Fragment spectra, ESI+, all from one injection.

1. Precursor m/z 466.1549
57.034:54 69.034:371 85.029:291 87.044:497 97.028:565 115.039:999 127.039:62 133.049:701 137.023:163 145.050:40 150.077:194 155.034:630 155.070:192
The ion is C18H28NO13+. RT = 0.9 min.
Peaks: 155.070 = C8H11O3+; 155.034 = C7H7O4+; 150.077 = C5H12NO4+; 145.050 = C6H9O4+; 137.023 = C7H5O3+; 133.049 = C5H9O4+; 127.039 = C6H7O3+; 115.039 = C5H7O3+; 97.028 = C5H5O2+; 87.044 = C4H7O2+; 85.029 = C4H5O2+; 69.034 = C4H5O+; 57.034 = C3H5O+

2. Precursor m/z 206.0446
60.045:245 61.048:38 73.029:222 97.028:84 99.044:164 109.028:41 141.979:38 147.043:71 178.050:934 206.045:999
The ion is C10H8NO4+. RT = 1.1 min.
Peaks: 206.045 = precursor; 178.050 = C9H8NO3+ (loss of CO); 109.028 = C6H5O2+ (loss of C4H3NO2); 97.028 = C5H5O2+ (loss of C5H3NO2)
Candidates for C10H7NO4 [M+H]+, with the chance of each: xanthurenic acid, O=C(O)c1cc(O)c2cccc(O)c2n1: 35%; 2-acetylfuro[3,2-c]pyridine-6-carboxylic acid, CC(=O)c1cc2cnc(C(=O)O)cc2o1: 4%; none of these: 61%

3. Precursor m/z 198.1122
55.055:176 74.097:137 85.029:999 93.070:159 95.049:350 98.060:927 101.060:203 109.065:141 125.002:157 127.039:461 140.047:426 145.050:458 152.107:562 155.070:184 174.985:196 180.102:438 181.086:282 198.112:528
Formula only (level 4): ion C10H16NO3+; adduct uncertain. RT = 1.3 min.
Peaks: 198.112 = precursor; 181.086 = C10H13O3+ (loss of NH3); 180.102 = C10H14NO2+ (loss of H2O); 155.070 = C8H11O3+ (loss of C2H5N); 152.107 = C9H14NO+ (loss of CH2O2); 140.047 = C7H8O3+•; 127.039 = C6H7O3+ (loss of C4H9N); 109.065 = C7H9O+ (loss of C3H7NO2); 101.060 = C5H9O2+ (loss of C5H7NO); 98.060 = C5H8NO+ (loss of C5H8O2); 95.049 = C6H7O+ (loss of C4H9NO2); 93.070 = C7H9+ (loss of C3H7NO3); 85.029 = C4H5O2+ (loss of C6H11NO); 74.097 = C4H12N+ (loss of C6H4O3); 55.055 = C4H7+ (loss of C6H9NO3)

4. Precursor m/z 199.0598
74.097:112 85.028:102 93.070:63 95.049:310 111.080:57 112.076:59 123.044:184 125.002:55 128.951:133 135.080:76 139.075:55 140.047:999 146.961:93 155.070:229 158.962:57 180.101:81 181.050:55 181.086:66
C9H11O5+; most likely C9H10O5 as [M+H]+. No structure assigned. Class: Benzene and substituted derivatives. RT = 1.5 min.
Peaks: 181.050 = C9H9O4+ (loss of H2O); 155.070 = C8H11O3+ (loss of CO2); 140.047 = C7H8O3+•; 123.044 = C7H7O2+ (loss of C2H4O3); 111.080 = C7H11O+ (loss of C2O4); 95.049 = C6H7O+ (loss of C3H4O4); 93.070 = C7H9+ (loss of C2H2O5); 85.028 = C4H5O2+ (loss of C5H6O3)
Candidates for C9H10O5 [M+H]+, with the chance of each: Syringic acid, COc1cc(C(=O)O)cc(OC)c1O: 30%; 3-Hydroxy-4,5-dimethoxybenzoic acid, COc1cc(C(=O)O)cc(O)c1OC: 24%; none of these: 46%

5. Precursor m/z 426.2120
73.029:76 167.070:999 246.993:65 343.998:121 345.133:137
C21H32NO8+; most likely C21H28O8 as [M+NH4]+. No structure assigned. RT = 1.5 min.
Peaks: 345.133 = C19H21O6+ (loss of C2H11NO2); 167.070 = C9H11O3+; 73.029 = C3H5O2+

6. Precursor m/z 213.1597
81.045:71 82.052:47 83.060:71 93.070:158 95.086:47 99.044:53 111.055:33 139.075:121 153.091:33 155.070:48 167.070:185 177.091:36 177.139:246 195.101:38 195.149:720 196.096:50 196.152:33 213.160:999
The ion is C11H21N2O2+. RT = 1.6 min.
Peaks: 213.160 = precursor; 195.149 = C11H19N2O+ (loss of H2O); 177.139 = C11H17N2+ (loss of 2 H2O); 153.091 = C9H13O2+ (loss of C2H8N2); 139.075 = C8H11O2+ (loss of C3H10N2); 111.055 = C5H7N2O+ (loss of C6H14O); 99.044 = C5H7O2+ (loss of C6H14N2); 95.086 = C7H11+ (loss of C4H10N2O2); 93.070 = C7H9+ (loss of C4H12N2O2); 83.060 = C4H7N2+ (loss of C7H14O2); 81.045 = C4H5N2+ (loss of C7H16O2)

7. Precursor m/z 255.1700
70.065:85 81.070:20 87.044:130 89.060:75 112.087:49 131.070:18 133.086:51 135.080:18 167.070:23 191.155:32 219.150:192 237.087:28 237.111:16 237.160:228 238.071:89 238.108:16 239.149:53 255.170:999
Best ion formula, uncertain: C13H23N2O3+. RT = 1.7 min.
Peaks: 255.170 = precursor; 237.160 = C13H21N2O2+ (loss of H2O); 219.150 = C13H19N2O+ (loss of 2 H2O); 167.070 = C9H11O3+ (loss of C4H12N2); 135.080 = C9H11O+ (loss of C4H12N2O2); 131.070 = C6H11O3+ (loss of C7H12N2); 87.044 = C4H7O2+ (loss of C9H16N2O); 81.070 = C6H9+ (loss of C7H14N2O3); 70.065 = C4H8N+ (loss of C9H15NO3)

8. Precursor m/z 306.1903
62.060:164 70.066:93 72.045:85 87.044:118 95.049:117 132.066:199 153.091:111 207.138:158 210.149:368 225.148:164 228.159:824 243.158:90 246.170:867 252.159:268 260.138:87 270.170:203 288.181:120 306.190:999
C14H28NO6+; most likely C14H27NO6 as [M+H]+. No structure assigned. RT = 1.7 min.
Peaks: 306.190 = precursor; 288.181 = C14H26NO5+ (loss of H2O); 270.170 = C14H24NO4+ (loss of 2 H2O); 252.159 = C14H22NO3+ (loss of 3 H2O); 246.170 = C12H24NO4+ (loss of C2H4O2); 243.158 = C13H23O4+ (loss of CH5NO2); 228.159 = C12H22NO3+ (loss of C2H6O3); 225.148 = C13H21O3+ (loss of CH7NO3); 210.149 = C12H20NO2+ (loss of C2H8O4); 207.138 = C13H19O2+ (loss of CH9NO4); 153.091 = C9H13O2+ (loss of C5H15NO4); 132.066 = C5H10NO3+ (loss of C9H18O3); 95.049 = C6H7O+; 87.044 = C4H7O2+; 72.045 = C3H6NO+; 70.066 = C4H8N+; 62.060 = C2H8NO+

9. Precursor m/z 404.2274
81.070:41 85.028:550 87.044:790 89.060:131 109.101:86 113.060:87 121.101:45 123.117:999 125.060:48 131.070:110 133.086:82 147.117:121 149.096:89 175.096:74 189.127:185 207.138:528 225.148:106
C19H34NO8+; most likely C19H30O8 as [M+NH4]+. No structure assigned. Class: Prenol lipids. RT = 1.7 min.
Peaks: 225.148 = C13H21O3+ (loss of C6H13NO5); 207.138 = C13H19O2+ (loss of C6H15NO6); 189.127 = C13H17O+; 175.096 = C8H15O4+; 149.096 = C10H13O+; 147.117 = C11H15+; 133.086 = C6H13O3+; 131.070 = C6H11O3+; 125.060 = C7H9O2+; 123.117 = C9H15+; 121.101 = C9H13+; 113.060 = C6H9O2+; 109.101 = C8H13+; 89.060 = C4H9O2+; 87.044 = C4H7O2+; 85.028 = C4H5O2+; 81.070 = C6H9+
Candidates for C19H30O8 [M+NH4]+, with the chance of each: CC(=O)C=C(O)C1=C(C)CC(OC2OC(CO)C(O)C(O)C2O)CC1(C)C: 23%; CC(=O)C=CC12OC1(C)CC(OC1OC(CO)C(O)C(O)C1O)CC2(C)C: 8%; Sonchuionoside C, CC(=O)C=CC1=C(C)C(O)C(OC2OC(CO)C(O)C(O)C2O)CC1(C)C: 6%; Citroside A, CC(=O)C=C=C1C(C)(C)CC(O)CC1(C)OC1OC(CO)C(O)C(O)C1O: 4%; none of these: 59%

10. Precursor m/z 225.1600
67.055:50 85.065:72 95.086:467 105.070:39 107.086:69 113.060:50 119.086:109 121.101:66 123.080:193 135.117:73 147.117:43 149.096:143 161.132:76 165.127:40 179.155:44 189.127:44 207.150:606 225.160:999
C12H21N2O2+; most likely C12H20N2O2 as [M+H]+. No structure assigned. RT = 1.8 min.
Peaks: 225.160 = precursor; 207.150 = C12H19N2O+ (loss of H2O); 165.127 = C11H17O+ (loss of CH4N2O); 149.096 = C10H13O+ (loss of C2H8N2O); 147.117 = C11H15+ (loss of CH6N2O2); 135.117 = C10H15+ (loss of C2H6N2O2); 123.080 = C8H11O+ (loss of C4H10N2O); 121.101 = C9H13+ (loss of C3H8N2O2); 119.086 = C9H11+ (loss of C3H10N2O2); 113.060 = C6H9O2+ (loss of C6H12N2); 107.086 = C8H11+ (loss of C4H10N2O2); 105.070 = C8H9+ (loss of C4H12N2O2); 95.086 = C7H11+ (loss of C5H10N2O2); 85.065 = C5H9O+ (loss of C7H12N2O); 67.055 = C5H7+ (loss of C7H14N2O2)

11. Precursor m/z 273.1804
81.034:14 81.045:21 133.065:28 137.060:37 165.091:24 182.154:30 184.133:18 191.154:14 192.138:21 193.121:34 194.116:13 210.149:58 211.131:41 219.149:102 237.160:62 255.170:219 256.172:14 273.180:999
C13H25N2O4+; most likely C13H24N2O4 as [M+H]+. No structure assigned. RT = 1.8 min.
Peaks: 273.180 = precursor; 255.170 = C13H23N2O3+ (loss of H2O); 237.160 = C13H21N2O2+ (loss of 2 H2O); 219.149 = C13H19N2O+ (loss of 3 H2O); 210.149 = C12H20NO2+ (loss of CH5NO2); 193.121 = C12H17O2+ (loss of CH8N2O2); 192.138 = C12H18NO+ (loss of CH7NO3); 191.154 = C12H19N2+ (loss of CH6O4); 184.133 = C10H18NO2+ (loss of C3H7NO2); 182.154 = C11H20NO+ (loss of C2H5NO3); 165.091 = C10H13O2+ (loss of C3H12N2O2); 137.060 = C8H9O2+ (loss of C5H16N2O2); 133.065 = C9H9O+ (loss of C4H16N2O3); 81.045 = C4H5N2+ (loss of C9H20O4); 81.034 = C5H5O+ (loss of C8H20N2O3)

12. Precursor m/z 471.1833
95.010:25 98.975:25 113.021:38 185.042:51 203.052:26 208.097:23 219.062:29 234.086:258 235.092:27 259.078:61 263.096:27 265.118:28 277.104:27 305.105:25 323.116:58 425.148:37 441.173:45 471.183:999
C20H32NaO11+; most likely C20H32O11 as [M+Na]+. No structure assigned. Class: Benzene and substituted derivatives. RT = 1.8 min.
Peaks: 471.183 = precursor; 441.173 = C19H30NaO10+ (loss of CH2O); 277.104 = C13H18NaO5+ (loss of C7H14O6); 259.078 = C9H16NaO7+; 234.086 = C11H15NaO4+•; 219.062 = C10H12NaO4+; 203.052 = C6H12NaO6+; 185.042 = C6H10NaO5+; 113.021 = C3H6NaO3+; 95.010 = C3H4NaO2+
Candidates for C20H32O11 [M+Na]+, with the chance of each: COc1cc(CCCO)cc(OC)c1OC(CO)COC1OC(CO)C(O)C(O)C1O (in silico): 19%; COc1cc(OC(CO)COC2OC(CO)C(O)C(O)C2O)c(OC)cc1CCCO: 13%; none of these: 68%

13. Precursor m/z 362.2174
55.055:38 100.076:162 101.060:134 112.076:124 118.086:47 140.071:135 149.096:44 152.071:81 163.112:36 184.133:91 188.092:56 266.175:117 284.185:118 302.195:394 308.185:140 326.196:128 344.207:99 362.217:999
C17H32NO7+; most likely C17H31NO7 as [M+H]+. No structure assigned. RT = 1.9 min.
Peaks: 362.217 = precursor; 344.207 = C17H30NO6+ (loss of H2O); 326.196 = C17H28NO5+ (loss of 2 H2O); 308.185 = C17H26NO4+ (loss of 3 H2O); 302.195 = C15H28NO5+ (loss of C2H4O2); 284.185 = C15H26NO4+ (loss of C2H6O3); 266.175 = C15H24NO3+ (loss of C2H8O4); 188.092 = C8H14NO4+ (loss of C9H18O3); 184.133 = C10H18NO2+ (loss of C7H14O5); 163.112 = C11H15O+ (loss of C6H17NO6); 152.071 = C8H10NO2+; 149.096 = C10H13O+; 140.071 = C7H10NO2+; 118.086 = C5H12NO2+; 112.076 = C6H10NO+; 101.060 = C5H9O2+; 100.076 = C5H10NO+; 55.055 = C4H7+

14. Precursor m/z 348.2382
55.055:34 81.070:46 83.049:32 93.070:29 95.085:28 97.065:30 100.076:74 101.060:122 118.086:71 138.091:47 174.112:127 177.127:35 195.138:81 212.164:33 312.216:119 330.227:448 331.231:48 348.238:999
C17H34NO6+; most likely C17H33NO6 as [M+H]+. No structure assigned. Class: Fatty Acyls. RT = 1.9 min.
Peaks: 348.238 = precursor; 330.227 = C17H32NO5+ (loss of H2O); 312.216 = C17H30NO4+ (loss of 2 H2O); 212.164 = C12H22NO2+ (loss of C5H12O4); 177.127 = C12H17O+ (loss of C5H17NO5); 174.112 = C8H16NO3+ (loss of C9H18O3); 138.091 = C8H12NO+; 118.086 = C5H12NO2+; 101.060 = C5H9O2+; 100.076 = C5H10NO+; 97.065 = C6H9O+; 95.085 = C7H11+; 93.070 = C7H9+; 83.049 = C5H7O+; 81.070 = C6H9+; 55.055 = C4H7+

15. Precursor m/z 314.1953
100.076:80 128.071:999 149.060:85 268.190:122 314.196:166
The ion is C16H28NO5+. RT = 2.0 min.
Peaks: 314.196 = precursor; 268.190 = C15H26NO3+ (loss of CH2O2); 149.060 = C9H9O2+ (loss of C7H19NO3); 128.071 = C6H10NO2+ (loss of C10H18O3); 100.076 = C5H10NO+

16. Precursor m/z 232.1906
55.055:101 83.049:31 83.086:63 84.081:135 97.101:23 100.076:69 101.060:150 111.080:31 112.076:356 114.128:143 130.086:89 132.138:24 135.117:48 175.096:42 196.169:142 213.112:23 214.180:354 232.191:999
C12H26NO3+; most likely C12H25NO3 as [M+H]+. No structure assigned. RT = 2.0 min.
Peaks: 232.191 = precursor; 214.180 = C12H24NO2+ (loss of H2O); 196.169 = C12H22NO+ (loss of 2 H2O); 135.117 = C10H15+ (loss of C2H11NO3); 132.138 = C7H18NO+ (loss of C5H8O2); 130.086 = C6H12NO2+ (loss of C6H14O); 114.128 = C7H16N+ (loss of C5H10O3); 112.076 = C6H10NO+ (loss of C6H16O2); 111.080 = C7H11O+ (loss of C5H15NO2); 101.060 = C5H9O2+ (loss of C7H17NO); 100.076 = C5H10NO+ (loss of C7H16O2); 97.101 = C7H13+ (loss of C5H13NO3); 84.081 = C5H10N+ (loss of C7H16O3); 83.086 = C6H11+ (loss of C6H15NO3); 83.049 = C5H7O+ (loss of C7H19NO2); 55.055 = C4H7+ (loss of C8H19NO3)

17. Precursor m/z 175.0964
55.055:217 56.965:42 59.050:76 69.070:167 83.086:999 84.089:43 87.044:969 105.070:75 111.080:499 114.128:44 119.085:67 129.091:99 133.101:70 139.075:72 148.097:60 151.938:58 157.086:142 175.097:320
Formula C8H14O4, ion [M+H]+. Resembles Suberic acid (C(CCCC(=O)O)CCC(=O)O) but not peak for peak; possibly an isomer. Compound class: Fatty Acyls. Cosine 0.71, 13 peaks. RT = 2.0 min.
Peaks: 175.097 = precursor; 157.086 = C8H13O3+ (loss of H2O); 139.075 = C8H11O2+ (loss of 2 H2O); 129.091 = C7H13O2+ (loss of CH2O2); 111.080 = C7H11O+ (loss of CH2O2 + H2O); 87.044 = C4H7O2+ (loss of C4H8O2); 83.086 = C6H11+ (loss of C2H4O4); 69.070 = C5H9+ (loss of C3H6O4); 59.050 = C3H7O+ (loss of C5H8O3); 55.055 = C4H7+ (loss of C4H8O4)

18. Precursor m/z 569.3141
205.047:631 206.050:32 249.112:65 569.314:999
Not annotated. RT = 2.1 min

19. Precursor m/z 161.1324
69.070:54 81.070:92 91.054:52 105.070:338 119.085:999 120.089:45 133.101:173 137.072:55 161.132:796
The ion is C12H17+. RT = 2.1 min.
Peaks: 161.132 = precursor; 133.101 = C10H13+ (loss of C2H4); 119.085 = C9H11+ (loss of C3H6); 105.070 = C8H9+ (loss of C4H8); 91.054 = C7H7+ (loss of C5H10); 81.070 = C6H9+ (loss of C6H8); 69.070 = C5H9+ (loss of C7H8)

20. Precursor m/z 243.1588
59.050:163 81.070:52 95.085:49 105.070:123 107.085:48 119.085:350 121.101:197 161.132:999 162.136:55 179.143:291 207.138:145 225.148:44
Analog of Dodecanedioic acid (O=C(O)CCCCCCCCCCC(=O)O); mass difference +12.0000, +C. 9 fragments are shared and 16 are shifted. So [M+H]+ of C13H22O4. Treat the relationship as a lead only. RT = 2.1 min.
Peaks: 225.148 = C13H21O3+ (loss of H2O); 207.138 = C13H19O2+ (loss of 2 H2O); 179.143 = C12H19O+ (loss of CH2O2 + H2O); 161.132 = C12H17+ (loss of CH6O4); 121.101 = C9H13+ (loss of C4H10O4); 119.085 = C9H11+ (loss of C4H12O4); 107.085 = C8H11+ (loss of C5H12O4); 105.070 = C8H9+ (loss of C5H14O4); 95.085 = C7H11+ (loss of C6H12O4); 81.070 = C6H9+ (loss of C7H14O4)

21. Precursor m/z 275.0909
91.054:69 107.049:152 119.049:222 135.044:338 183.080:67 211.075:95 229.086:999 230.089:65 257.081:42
C15H15O5+; most likely C15H14O5 as [M+H]+. No structure assigned. Class: Stilbenes. RT = 2.2 min.
Peaks: 257.081 = C15H13O4+ (loss of H2O); 229.086 = C14H13O3+ (loss of CH2O2); 211.075 = C14H11O2+ (loss of CH2O2 + H2O); 183.080 = C13H11O+ (loss of C2H4O4); 135.044 = C8H7O2+ (loss of C7H8O3); 119.049 = C8H7O+ (loss of C7H8O4); 107.049 = C7H7O+ (loss of C8H8O4); 91.054 = C7H7+ (loss of C8H8O5)

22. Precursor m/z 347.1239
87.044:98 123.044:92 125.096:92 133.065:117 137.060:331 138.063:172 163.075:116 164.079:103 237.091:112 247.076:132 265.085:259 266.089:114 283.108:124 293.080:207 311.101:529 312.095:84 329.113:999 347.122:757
Best ion formula, uncertain: C17H19N2O6+. RT = 2.2 min.
Peaks: 347.122 = precursor; 329.113 = C17H17N2O5+ (loss of H2O); 311.101 = C17H15N2O4+ (loss of 2 H2O); 283.108 = C16H15N2O3+ (loss of CH2O2 + H2O); 237.091 = C16H13O2+ (loss of CH6N2O4); 163.075 = C10H11O2+ (loss of C7H8N2O4); 137.060 = C8H9O2+; 133.065 = C9H9O+; 125.096 = C8H13O+; 123.044 = C7H7O2+; 87.044 = C4H7O2+

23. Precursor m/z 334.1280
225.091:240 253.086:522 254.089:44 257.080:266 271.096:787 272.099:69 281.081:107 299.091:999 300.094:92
C17H20NO6+; most likely C17H16O6 as [M+NH4]+. No structure assigned. RT = 2.3 min.
Peaks: 299.091 = C17H15O5+ (loss of H2O + NH3); 281.081 = C17H13O4+ (loss of 2 H2O + NH3); 271.096 = C16H15O4+ (loss of CH5NO2); 257.080 = C15H13O4+ (loss of C2H7NO2); 253.086 = C16H13O3+ (loss of CH7NO3); 225.091 = C15H13O2+ (loss of C2H7NO4)
Candidates for C17H16O6 [M+NH4]+, with the chance of each: O=C(O)Cc1cc(Cc2ccc(O)c(CC(=O)O)c2)ccc1O: 20%; O=C(O)CCc1ccc(O)c(-c2cc(CC(=O)O)ccc2O)c1 (in silico): 4%; none of these: 76%

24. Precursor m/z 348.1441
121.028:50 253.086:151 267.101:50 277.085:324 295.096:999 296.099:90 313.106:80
C18H22NO6+; most likely C18H18O6 as [M+NH4]+. No structure assigned. RT = 2.3 min.
Peaks: 313.106 = C18H17O5+ (loss of H2O + NH3); 295.096 = C18H15O4+ (loss of 2 H2O + NH3); 277.085 = C18H13O3+ (loss of H9NO3); 267.101 = C17H15O3+ (loss of CH7NO3); 253.086 = C16H13O3+ (loss of C2H9NO3); 121.028 = C7H5O2+
Candidates for C18H18O6 [M+NH4]+, with the chance of each: O=C(O)CCc1ccc(Oc2cc(CCC(=O)O)ccc2O)cc1: 9%; O=C(O)CCc1ccc(O)c(-c2cc(CCC(=O)O)ccc2O)c1: 8%; O=C(O)CC(c1cccc(O)c1)C(CC(=O)O)c1cccc(O)c1 (in silico): 3%; none of these: 80%

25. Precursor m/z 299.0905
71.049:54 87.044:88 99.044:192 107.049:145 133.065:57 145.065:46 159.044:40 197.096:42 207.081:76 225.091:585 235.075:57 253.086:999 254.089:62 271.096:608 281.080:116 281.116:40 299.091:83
The ion is C17H15O5+. May be an in-source fragment. Co-elutes with scan 23, which gives this ion as a fragment: possibly formed in the source. RT = 2.3 min.
Peaks: 299.091 = precursor; 281.080 = C17H13O4+ (loss of H2O); 271.096 = C16H15O4+ (loss of CO); 253.086 = C16H13O3+ (loss of CH2O2); 235.075 = C16H11O2+ (loss of CH2O2 + H2O); 225.091 = C15H13O2+ (loss of C2H2O3); 207.081 = C15H11O+ (loss of C2H4O4); 197.096 = C14H13O+ (loss of C3H2O4); 159.044 = C10H7O2+ (loss of C7H8O3); 145.065 = C10H9O+ (loss of C7H6O4); 133.065 = C9H9O+ (loss of C8H6O4); 107.049 = C7H7O+ (loss of C10H8O4); 99.044 = C5H7O2+; 87.044 = C4H7O2+; 71.049 = C4H7O+

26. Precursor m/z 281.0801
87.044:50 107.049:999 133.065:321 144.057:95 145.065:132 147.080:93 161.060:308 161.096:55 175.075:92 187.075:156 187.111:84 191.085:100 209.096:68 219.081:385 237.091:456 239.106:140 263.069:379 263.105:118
The ion is C17H13O4+. RT = 2.3 min.
Peaks: 237.091 = C16H13O2+ (loss of CO2); 219.081 = C16H11O+ (loss of CH2O3); 209.096 = C15H13O+ (loss of C2O3); 191.085 = C15H11+ (loss of C2H2O4); 161.060 = C10H9O2+ (loss of C7H4O2); 145.065 = C10H9O+ (loss of C7H4O3); 133.065 = C9H9O+ (loss of C8H4O3); 107.049 = C7H7O+ (loss of C10H6O3)

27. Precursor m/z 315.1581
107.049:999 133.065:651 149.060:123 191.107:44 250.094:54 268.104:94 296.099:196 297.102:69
[M+H]+ of C19H22O4. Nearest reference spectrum Platyphyllonol, O=C(CCc1ccc(O)cc1)CC(O)CCc1ccc(O)cc1; the fit is partial, so an isomer is as likely. Belongs to Phenylpropanoids and polyketides / Diarylheptanoids. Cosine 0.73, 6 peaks. RT = 2.4 min.
Peaks: 133.065 = C9H9O+ (loss of C10H14O3); 107.049 = C7H7O+

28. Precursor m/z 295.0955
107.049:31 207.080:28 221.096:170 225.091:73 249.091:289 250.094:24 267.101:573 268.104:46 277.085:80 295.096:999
The ion is C18H15O4+. RT = 2.4 min.
Peaks: 295.096 = precursor; 277.085 = C18H13O3+ (loss of H2O); 267.101 = C17H15O3+ (loss of CO); 249.091 = C17H13O2+ (loss of CH2O2); 225.091 = C15H13O2+ (loss of C3H2O2); 221.096 = C16H13O+ (loss of C2H2O3); 207.080 = C15H11O+ (loss of C3H4O3); 107.049 = C7H7O+ (loss of C11H8O3)

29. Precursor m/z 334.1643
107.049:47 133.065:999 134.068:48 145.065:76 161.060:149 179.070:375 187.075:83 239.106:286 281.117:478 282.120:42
C18H24NO5+; most likely C18H20O5 as [M+NH4]+. No structure assigned. RT = 2.4 min.
Peaks: 281.117 = C18H17O3+ (loss of 2 H2O + NH3); 239.106 = C16H15O2+ (loss of C2H9NO3); 187.075 = C12H11O2+ (loss of C6H13NO3); 179.070 = C10H11O3+ (loss of C8H13NO2); 161.060 = C10H9O2+ (loss of C8H15NO3); 145.065 = C10H9O+ (loss of C8H15NO4); 133.065 = C9H9O+; 107.049 = C7H7O+

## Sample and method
Source given for the study: environmental samples
Instrument: Q Exactive
Preparation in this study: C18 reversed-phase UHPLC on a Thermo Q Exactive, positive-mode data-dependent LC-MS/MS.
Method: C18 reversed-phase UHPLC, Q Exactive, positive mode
Data set: EMP 500 Metabolomics
Tags: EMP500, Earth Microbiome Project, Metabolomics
